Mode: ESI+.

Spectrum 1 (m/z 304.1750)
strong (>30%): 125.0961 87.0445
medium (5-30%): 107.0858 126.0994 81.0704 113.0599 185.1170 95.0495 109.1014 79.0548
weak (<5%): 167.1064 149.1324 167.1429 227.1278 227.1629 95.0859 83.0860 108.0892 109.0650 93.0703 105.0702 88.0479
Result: C14H26NO6+; most likely C14H22O6 as [M+NH4]+. No structure assigned. Estimated probability 0.90. Retention time: 254 s.

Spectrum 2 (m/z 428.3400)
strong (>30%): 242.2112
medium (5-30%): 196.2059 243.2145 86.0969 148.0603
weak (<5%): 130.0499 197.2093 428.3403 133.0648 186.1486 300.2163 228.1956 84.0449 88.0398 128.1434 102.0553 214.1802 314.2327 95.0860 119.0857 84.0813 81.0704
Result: No annotation. Retention time: 263 s.

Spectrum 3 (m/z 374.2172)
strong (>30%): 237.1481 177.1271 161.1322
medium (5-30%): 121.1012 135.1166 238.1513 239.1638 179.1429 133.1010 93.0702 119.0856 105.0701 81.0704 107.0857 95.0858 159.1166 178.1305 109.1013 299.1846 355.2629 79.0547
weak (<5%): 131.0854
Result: C18H32NO7+; most likely C18H28O7 as [M+NH4]+. No structure assigned. Estimated probability 0.94. Retention time: 257 s.

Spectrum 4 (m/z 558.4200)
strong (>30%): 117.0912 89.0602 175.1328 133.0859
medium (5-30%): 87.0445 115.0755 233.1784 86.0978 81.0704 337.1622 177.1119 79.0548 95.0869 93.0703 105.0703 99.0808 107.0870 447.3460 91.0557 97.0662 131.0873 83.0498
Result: C27H60NO10+; most likely C27H56O10 as [M+NH4]+. No structure assigned. Class: Organooxygen compounds. Estimated probability 0.94. Retention time: 255 s.

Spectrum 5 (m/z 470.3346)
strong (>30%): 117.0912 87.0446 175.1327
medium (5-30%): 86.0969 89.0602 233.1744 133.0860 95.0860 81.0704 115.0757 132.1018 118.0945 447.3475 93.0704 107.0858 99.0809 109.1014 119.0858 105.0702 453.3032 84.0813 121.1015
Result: The ion is C22H48NO9+. Class: Organooxygen compounds. Estimated probability 0.94. Retention time: 253 s.

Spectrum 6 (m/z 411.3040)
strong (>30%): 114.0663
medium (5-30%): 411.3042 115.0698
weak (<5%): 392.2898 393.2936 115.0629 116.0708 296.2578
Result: No annotation. Retention time: 269 s.

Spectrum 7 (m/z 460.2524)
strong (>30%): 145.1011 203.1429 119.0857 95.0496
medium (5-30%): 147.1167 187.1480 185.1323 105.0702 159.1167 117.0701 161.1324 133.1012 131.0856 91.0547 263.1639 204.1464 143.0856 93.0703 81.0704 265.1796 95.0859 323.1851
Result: C22H38NO9+; most likely C22H34O9 as [M+NH4]+. No structure assigned. Estimated probability 0.95. Retention time: 266 s.

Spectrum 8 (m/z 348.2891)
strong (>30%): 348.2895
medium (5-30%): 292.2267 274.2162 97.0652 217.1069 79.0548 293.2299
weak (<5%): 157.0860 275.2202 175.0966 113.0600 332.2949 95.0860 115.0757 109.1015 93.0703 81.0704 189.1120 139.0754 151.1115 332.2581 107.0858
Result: The ion is C22H38NO2+. Estimated probability 1.00. Retention time: 263 s.

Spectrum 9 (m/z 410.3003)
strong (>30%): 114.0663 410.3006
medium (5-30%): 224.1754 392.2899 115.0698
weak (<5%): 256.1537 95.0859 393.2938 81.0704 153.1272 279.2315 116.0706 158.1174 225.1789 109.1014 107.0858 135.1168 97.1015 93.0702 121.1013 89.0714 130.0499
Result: Level 4: C22H39N3O4 | [M+H]+. Retention time: 256 s.

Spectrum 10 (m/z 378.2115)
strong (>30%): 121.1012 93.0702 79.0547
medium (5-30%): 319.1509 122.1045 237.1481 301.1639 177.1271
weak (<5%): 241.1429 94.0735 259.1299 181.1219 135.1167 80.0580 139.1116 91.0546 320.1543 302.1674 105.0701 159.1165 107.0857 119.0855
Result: C17H32NO8+; most likely C17H28O8 as [M+NH4]+. No structure assigned. Estimated probability 0.99. Retention time: 256 s.
Possible structures for C17H28O8 [M+NH4]+ (probability): 4,6,8-triacetyloxynonan-2-yl acetate, CC(=O)OC(C)CC(CC(CC(C)OC(C)=O)OC(C)=O)OC(C)=O (21%) | [5-acetyloxy-3,3-bis(2-acetyloxyethyl)pentyl] acetate, CC(=O)OCCC(CCOC(C)=O)(CCOC(C)=O)CCOC(C)=O (14%) | [(2R,3R,4R,5S)-3,4,5-triacetyloxynonan-2-yl] acetate, CCCCC(OC(C)=O)C(OC(C)=O)C(OC(C)=O)C(C)OC(C)=O (6%) | something else (59%)

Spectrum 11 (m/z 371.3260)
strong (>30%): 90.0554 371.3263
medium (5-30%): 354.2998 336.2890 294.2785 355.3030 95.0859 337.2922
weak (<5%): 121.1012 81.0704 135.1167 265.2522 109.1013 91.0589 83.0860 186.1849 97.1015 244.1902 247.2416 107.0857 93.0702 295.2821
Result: The ion is C21H43N2O3+. Class: Carboxylic acids and derivatives. Estimated probability 1.00. Retention time: 251 s.

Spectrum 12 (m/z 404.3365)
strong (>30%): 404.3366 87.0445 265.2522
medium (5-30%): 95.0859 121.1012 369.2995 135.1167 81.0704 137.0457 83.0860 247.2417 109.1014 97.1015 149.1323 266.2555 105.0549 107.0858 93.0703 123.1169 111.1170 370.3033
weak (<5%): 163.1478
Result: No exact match. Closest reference: MG 18:1 ([M+NH4]+ 374.3265), shifted by +30.0106 (+CH2O). Ion C22H46NO5+, neutral C22H42O5. The link is tentative. Retention time: 249 s.

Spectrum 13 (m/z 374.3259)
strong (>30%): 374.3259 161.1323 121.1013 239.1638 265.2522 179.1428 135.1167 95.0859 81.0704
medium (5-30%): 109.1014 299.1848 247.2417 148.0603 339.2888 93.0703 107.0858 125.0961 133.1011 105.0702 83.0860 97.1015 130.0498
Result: The ion is C21H44NO4+. Estimated probability 1.00. Retention time: 261 s.

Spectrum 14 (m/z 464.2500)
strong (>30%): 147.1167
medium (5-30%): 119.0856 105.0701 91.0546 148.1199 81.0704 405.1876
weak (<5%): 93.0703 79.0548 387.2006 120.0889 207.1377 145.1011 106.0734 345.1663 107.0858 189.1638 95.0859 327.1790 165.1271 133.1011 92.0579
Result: C21H38NO10+; most likely C21H34O10 as [M+NH4]+. No structure assigned. Class: Carboxylic acids and derivatives. Estimated probability 0.94. Retention time: 270 s.

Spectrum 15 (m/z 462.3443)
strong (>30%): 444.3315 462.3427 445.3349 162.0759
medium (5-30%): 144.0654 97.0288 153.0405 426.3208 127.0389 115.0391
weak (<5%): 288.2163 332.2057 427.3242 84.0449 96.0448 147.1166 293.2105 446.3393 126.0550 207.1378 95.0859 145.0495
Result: C24H48NO7+; most likely C24H47NO7 as [M+H]+. No structure assigned. Estimated probability 0.97. Retention time: 250 s.

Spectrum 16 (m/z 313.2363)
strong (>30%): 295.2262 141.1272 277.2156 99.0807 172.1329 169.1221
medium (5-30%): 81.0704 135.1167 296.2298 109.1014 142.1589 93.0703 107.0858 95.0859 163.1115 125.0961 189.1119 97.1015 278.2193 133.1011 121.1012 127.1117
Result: The ion is C18H33O4+. Estimated probability 1.00. Retention time: 250 s.

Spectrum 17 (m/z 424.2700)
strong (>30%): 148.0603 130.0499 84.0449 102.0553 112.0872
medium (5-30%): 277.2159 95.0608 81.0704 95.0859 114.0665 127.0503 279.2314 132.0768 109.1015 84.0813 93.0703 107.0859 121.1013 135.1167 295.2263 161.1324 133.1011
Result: C23H38NO6+; most likely C23H37NO6 as [M+H]+. No structure assigned. Estimated probability 0.88. Retention time: 260 s.

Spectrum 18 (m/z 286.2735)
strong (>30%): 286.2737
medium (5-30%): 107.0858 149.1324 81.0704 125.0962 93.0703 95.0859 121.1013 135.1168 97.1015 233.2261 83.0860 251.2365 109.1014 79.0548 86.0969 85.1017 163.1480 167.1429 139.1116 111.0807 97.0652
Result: The ion is C17H36NO2+. Estimated probability 1.00. Retention time: 259 s.

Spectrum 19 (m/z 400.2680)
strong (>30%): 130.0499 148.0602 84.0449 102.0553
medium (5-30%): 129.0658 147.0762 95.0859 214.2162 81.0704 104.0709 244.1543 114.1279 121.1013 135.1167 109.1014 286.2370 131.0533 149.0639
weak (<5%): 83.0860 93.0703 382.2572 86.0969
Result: C21H38NO6+; most likely C21H37NO6 as [M+H]+. No structure assigned. Class: Carboxylic acids and derivatives. Estimated probability 0.92. Retention time: 257 s.

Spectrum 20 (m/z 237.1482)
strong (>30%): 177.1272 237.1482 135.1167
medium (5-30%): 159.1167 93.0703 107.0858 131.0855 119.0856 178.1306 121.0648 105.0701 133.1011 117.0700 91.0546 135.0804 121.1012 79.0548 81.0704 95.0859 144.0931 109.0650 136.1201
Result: The ion is C14H21O3+. Estimated probability 1.00. Retention time: 256 s.

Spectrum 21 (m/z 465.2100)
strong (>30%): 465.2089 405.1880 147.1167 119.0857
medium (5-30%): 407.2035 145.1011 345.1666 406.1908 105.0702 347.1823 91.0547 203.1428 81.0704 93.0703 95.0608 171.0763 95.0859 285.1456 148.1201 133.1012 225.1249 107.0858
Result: C22H34NaO9+; most likely C22H34O9 as [M+Na]+. No structure assigned. Estimated probability 0.96. Retention time: 267 s.

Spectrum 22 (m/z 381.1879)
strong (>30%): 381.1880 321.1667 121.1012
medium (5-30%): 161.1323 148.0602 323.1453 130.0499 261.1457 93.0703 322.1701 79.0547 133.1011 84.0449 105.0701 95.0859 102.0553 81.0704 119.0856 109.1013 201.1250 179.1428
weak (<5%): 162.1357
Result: C18H30NaO7+; most likely C18H30O7 as [M+Na]+. No structure assigned. Estimated probability 0.96. Retention time: 259 s.

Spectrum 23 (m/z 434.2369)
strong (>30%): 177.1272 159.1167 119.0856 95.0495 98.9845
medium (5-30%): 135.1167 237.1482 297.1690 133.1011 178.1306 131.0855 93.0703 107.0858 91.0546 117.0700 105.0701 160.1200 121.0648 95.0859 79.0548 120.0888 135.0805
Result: C20H36NO9+; most likely C20H32O9 as [M+NH4]+. No structure assigned. Class: Carboxylic acids and derivatives. Estimated probability 0.97. Retention time: 252 s.

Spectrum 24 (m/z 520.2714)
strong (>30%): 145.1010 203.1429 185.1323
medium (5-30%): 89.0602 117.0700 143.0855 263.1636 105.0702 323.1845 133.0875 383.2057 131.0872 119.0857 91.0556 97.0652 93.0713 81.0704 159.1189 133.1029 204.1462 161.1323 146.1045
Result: C24H42NO11+; most likely C24H38O11 as [M+NH4]+. No structure assigned. Estimated probability 0.92. Retention time: 255 s.

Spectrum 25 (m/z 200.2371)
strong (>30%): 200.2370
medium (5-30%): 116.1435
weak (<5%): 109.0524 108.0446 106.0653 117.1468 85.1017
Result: The ion is C13H30N+. Class: Organonitrogen compounds. Estimated probability 1.00. Retention time: 256 s.

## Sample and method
Source: Homo sapiens
Mass spectrometer: Q Exactive
Preparation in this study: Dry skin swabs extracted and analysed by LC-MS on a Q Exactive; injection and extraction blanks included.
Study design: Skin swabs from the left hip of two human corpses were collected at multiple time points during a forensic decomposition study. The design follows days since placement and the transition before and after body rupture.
Clinical group: post rupture
Time: 14 days since placement
Material: skin swab, left hip (dry swab)
Dataset: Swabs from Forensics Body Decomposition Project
